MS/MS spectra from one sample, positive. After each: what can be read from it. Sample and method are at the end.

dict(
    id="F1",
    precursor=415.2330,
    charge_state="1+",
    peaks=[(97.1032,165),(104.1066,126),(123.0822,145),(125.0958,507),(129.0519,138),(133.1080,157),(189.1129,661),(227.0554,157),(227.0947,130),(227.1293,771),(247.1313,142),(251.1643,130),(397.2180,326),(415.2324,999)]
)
The ion is C21H35O8+. May be an in-source fragment. Estimated probability 0.93. Eluted at 4.3 min.

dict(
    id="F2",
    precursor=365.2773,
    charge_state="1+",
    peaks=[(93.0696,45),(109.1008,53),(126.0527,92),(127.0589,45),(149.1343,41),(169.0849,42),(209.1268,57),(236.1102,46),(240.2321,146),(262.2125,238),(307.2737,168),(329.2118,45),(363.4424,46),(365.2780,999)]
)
Assigned ions: 262.2125 C15H29NNaO+, 240.2321 C15H30NO+. Lauramidopropyl betaine, CCCCCCCCCCCC(=O)NCCC[N+](C)(C)CC(=O)[O-] or a close isomer (C19H38N2O3, [M+Na]+). Estimated probability 1.00. Eluted at 4.6 min.
Chance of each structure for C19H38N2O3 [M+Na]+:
- 1.00 Lauramidopropyl betaine, CCCCCCCCCCCC(=O)NCCC[N+](C)(C)CC(=O)[O-]
- 0.00 something else

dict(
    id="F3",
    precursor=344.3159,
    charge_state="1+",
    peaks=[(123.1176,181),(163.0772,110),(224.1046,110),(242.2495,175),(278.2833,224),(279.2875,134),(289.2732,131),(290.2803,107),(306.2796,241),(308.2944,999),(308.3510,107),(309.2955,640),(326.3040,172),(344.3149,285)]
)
The ion is C20H42NO3+. Estimated probability 0.91. Eluted at 5.4 min.

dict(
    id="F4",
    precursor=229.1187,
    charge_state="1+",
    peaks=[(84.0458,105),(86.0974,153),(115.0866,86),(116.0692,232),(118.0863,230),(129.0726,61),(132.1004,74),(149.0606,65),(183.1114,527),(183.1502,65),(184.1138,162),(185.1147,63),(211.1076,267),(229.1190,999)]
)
Main product ions: 211.1076 C10H15N2O3+, 183.1114 C9H15N2O2+, 116.0692 C5H10NO2+. The ion is C10H17N2O4+. Estimated probability 0.97. Eluted at 1.2 min.

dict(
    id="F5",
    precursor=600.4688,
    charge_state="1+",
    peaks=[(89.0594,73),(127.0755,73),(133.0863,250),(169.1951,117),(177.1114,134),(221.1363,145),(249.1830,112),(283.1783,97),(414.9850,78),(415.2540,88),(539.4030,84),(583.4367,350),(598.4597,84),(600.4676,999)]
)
Main product ions: 583.4367 C30H63O10+, 221.1363 C10H21O5+, 177.1114 C8H17O4+, 133.0863 C6H13O3+. The ion is C30H66NO10+. Estimated probability 1.00. Eluted at 6.6 min.

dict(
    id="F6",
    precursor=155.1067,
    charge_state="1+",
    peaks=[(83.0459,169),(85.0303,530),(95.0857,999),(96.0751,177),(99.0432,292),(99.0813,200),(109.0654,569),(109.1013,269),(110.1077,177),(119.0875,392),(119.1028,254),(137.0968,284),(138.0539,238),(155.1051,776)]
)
Fragment formulas: 109.0654 C7H9O+, 99.0432 C5H7O2+, 95.0857 C7H11+, 85.0303 C4H5O2+. The ion is C9H15O2+. Estimated probability 0.99. Eluted at 3.7 min.

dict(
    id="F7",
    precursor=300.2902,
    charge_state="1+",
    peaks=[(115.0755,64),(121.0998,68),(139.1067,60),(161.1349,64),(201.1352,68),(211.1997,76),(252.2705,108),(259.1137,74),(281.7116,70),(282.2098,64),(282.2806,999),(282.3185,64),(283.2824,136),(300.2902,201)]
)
Main product ions: 282.2806 C18H36NO+, 252.2705 C17H34N+. The ion is C18H38NO2+. Estimated probability 1.00. Eluted at 5.5 min.

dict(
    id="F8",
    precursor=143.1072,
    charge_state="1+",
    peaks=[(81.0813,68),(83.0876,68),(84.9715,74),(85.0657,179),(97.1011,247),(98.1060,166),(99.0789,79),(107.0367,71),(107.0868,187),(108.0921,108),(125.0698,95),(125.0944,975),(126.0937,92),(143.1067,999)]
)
Main product ions: 125.0944 C8H13O+, 97.1011 C7H13+. Likely formula C8H14O2 ([M+H]+, ion C8H15O2+). Estimated probability 0.94. Eluted at 1.4 min.
Chance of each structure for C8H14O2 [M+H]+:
- 0.08 CCCC1CCCC(=O)O1
- 0.04 gamma-Octanolactone, CCCCC1CCC(=O)O1
- 0.03 4-hydroxy-6-methylhept-3-en-2-one, CC(=O)C=C(O)CC(C)C
- 0.85 something else

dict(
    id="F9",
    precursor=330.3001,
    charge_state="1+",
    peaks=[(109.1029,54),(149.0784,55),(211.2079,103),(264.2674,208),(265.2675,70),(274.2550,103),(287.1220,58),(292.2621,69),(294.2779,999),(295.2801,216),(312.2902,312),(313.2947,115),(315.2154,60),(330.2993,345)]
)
Fragments: 312.2902 C19H38NO2+, 294.2779 C19H36NO+, 264.2674 C18H34N+, 211.2079 C14H27O+. Likely formula C19H39NO3 ([M+H]+, ion C19H40NO3+). Estimated probability 0.90. Eluted at 5.1 min.

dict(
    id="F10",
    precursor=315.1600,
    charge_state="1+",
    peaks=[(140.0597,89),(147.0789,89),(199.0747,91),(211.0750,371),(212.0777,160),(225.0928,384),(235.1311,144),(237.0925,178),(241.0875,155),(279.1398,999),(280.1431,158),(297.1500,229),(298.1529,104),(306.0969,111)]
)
Assigned ions: 279.1398 C19H19O2+, 225.0928 C15H13O2+, 211.0750 C14H11O2+. The ion is C19H23O4+. Estimated probability 0.93. Eluted at 2.8 min.

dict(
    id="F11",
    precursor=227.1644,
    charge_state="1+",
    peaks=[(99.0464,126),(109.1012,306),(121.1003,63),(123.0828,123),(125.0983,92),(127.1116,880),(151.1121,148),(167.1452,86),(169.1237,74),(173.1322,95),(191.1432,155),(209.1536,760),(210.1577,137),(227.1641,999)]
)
Assigned ions: 209.1536 C13H21O2+, 191.1432 C13H19O+, 173.1322 C13H17+, 151.1121 C10H15O+, 127.1116 C8H15O+, 109.1012 C8H13+. The ion is C13H23O3+. Estimated probability 1.00. Eluted at 3.0 min.

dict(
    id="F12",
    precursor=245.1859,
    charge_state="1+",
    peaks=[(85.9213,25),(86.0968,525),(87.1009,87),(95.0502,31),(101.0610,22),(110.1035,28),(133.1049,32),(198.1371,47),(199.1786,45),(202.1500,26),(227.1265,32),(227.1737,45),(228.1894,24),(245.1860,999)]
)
Peaks explained: 199.1786 C11H23N2O+, 86.0968 C5H12N+. Likely formula C12H24N2O3 ([M+H]+, ion C12H25N2O3+). Estimated probability 0.90. Eluted at 2.2 min.
Chance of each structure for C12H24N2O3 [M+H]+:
- 0.24 Leucylleucine, CC(C)CC(N)C(=O)NC(CC(C)C)C(=O)O
- 0.12 H-Leu-Ile-OH, CCC(C)C(NC(=O)C(N)CC(C)C)C(=O)O
- 0.64 something else

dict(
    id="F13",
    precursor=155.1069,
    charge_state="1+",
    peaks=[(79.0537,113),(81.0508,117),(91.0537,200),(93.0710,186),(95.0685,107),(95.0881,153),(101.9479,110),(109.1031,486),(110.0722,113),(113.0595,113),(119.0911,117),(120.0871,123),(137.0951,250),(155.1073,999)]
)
Peaks explained: 137.0951 C9H13O+, 113.0595 C6H9O2+, 109.1031 C8H13+, 93.0710 C7H9+, 91.0537 C7H7+, 79.0537 C6H7+. The ion is C9H15O2+. Estimated probability 0.98. Eluted at 3.7 min.
Chance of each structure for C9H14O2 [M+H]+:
- 0.06 6-but-3-enyloxan-2-one, C=CCCC1CCCC(=O)O1
- 0.04 (2-Hydroxymethyl-cyclohexyl)-acetic acid lactone, O=C1CC2CCCCC2CO1
- 0.04 2,2-Dimethyl-1-oxaspiro[2.5]octan-4-one, CC1(C)OC12CCCCC2=O
- 0.86 something else

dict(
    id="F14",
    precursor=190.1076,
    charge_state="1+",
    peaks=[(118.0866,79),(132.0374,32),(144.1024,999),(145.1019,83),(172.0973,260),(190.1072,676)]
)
Fragment formulas: 172.0973 C8H14NO3+, 144.1024 C7H14NO2+, 118.0866 C5H12NO2+. The ion is C8H16NO4+. Estimated probability 1.00. Eluted at 2.1 min.

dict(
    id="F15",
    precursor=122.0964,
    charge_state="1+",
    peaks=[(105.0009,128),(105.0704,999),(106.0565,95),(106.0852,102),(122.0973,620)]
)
The ion is C8H12N+. Estimated probability 1.00. Eluted at 0.8 min.

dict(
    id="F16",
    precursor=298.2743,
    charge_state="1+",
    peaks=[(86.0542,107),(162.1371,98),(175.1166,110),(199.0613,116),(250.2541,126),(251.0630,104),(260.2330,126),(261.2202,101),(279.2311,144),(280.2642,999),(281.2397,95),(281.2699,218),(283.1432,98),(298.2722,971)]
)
Fragments: 280.2642 C18H34NO+, 250.2541 C17H32N+. The ion is C18H36NO2+. Estimated probability 0.97. Eluted at 4.8 min.

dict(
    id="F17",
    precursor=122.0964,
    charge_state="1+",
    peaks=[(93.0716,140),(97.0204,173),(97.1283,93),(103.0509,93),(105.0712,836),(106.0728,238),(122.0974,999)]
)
Fragment formulas: 105.0712 C8H9+, 93.0716 C7H9+. The ion is C8H12N+. Estimated probability 1.00. Eluted at 0.8 min.

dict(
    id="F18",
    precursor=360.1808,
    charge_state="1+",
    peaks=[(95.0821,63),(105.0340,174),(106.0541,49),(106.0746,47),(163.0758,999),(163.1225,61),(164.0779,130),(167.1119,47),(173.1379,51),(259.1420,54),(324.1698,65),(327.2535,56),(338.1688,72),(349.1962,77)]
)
Fragment formulas: 163.0758 C10H11O2+, 105.0340 C7H5O+. The ion is C20H26NO5+. Estimated probability 0.95. Eluted at 6.1 min.

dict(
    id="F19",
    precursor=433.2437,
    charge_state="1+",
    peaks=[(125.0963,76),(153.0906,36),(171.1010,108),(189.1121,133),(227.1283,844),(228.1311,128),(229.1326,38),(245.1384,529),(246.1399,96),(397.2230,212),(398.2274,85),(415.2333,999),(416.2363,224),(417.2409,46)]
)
Assigned ions: 415.2333 C21H35O8+, 245.1384 C12H21O5+, 227.1283 C12H19O4+. Tentative composition C21H37O9+. Eluted at 4.3 min.

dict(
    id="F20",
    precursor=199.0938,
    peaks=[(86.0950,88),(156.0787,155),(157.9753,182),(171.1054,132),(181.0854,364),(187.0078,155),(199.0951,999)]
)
Unknown. Eluted at 1.1 min.

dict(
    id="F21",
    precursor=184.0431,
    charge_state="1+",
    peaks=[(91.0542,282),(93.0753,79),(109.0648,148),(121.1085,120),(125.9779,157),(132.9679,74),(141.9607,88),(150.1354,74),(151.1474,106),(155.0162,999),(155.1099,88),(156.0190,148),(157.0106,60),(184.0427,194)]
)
Peaks explained: 155.0162 C7H7O2S+, 109.0648 C7H9O+, 91.0542 C7H7+. The ion is C8H10NO2S+. Estimated probability 0.92. Eluted at 4.5 min.

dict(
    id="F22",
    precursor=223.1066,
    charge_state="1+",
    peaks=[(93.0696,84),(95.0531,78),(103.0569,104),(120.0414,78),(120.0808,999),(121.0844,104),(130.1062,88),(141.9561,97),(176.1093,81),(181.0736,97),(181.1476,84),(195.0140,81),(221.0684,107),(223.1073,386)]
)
Peaks explained: 120.0808 C8H10N+, 93.0696 C7H9+. Likely formula C11H14N2O3 ([M+H]+, ion C11H15N2O3+). Estimated probability 0.91. Eluted at 0.9 min.
Chance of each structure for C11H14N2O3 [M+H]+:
- 0.10 2-acetamido-N-hydroxy-3-phenylpropanamide, CC(=O)NC(Cc1ccccc1)C(=O)NO
- 0.05 Glycyl-phenylalanine, NCC(=O)NC(Cc1ccccc1)C(=O)O
- 0.85 something else

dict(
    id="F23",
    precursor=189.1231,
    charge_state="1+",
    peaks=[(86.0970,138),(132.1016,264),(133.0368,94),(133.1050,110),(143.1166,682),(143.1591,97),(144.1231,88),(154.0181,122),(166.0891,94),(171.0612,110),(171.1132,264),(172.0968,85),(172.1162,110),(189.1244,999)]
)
Fragment formulas: 171.1132 C8H15N2O2+, 143.1166 C7H15N2O+, 132.1016 C6H14NO2+, 86.0970 C5H12N+. Likely formula C8H16N2O3 ([M+H]+, ion C8H17N2O3+). Estimated probability 0.97. Eluted at 0.8 min.
Chance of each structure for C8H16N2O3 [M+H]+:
- 0.24 Gly-Leu, CC(C)CC(NC(=O)CN)C(=O)O
- 0.06 Gly-Ile, CCC(C)C(NC(=O)CN)C(=O)O
- 0.70 something else

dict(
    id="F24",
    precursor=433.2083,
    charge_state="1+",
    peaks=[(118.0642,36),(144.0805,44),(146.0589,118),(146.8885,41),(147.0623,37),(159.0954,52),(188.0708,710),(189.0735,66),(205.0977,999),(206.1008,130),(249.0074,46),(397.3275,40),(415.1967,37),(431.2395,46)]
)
Fragments: 205.0977 C11H13N2O2+, 188.0708 C11H10NO2+. Likely formula C21H28N4O6 ([M+H]+, ion C21H29N4O6+). Estimated probability 0.92. Eluted at 1.2 min.

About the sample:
Source: Homo sapiens
Instrument: maXis
Preparation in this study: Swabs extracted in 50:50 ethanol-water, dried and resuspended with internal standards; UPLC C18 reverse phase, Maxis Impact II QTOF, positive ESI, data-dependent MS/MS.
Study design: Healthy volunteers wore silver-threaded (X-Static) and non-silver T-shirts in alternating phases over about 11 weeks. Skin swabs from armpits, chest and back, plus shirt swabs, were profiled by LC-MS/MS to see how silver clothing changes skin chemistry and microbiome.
This injection: material: skin swab, chest; clinical group: healthy; method: reverse phase C18, positive ESI, Maxis Impact II; time: Week 8
Data set: Lululemon clothes study
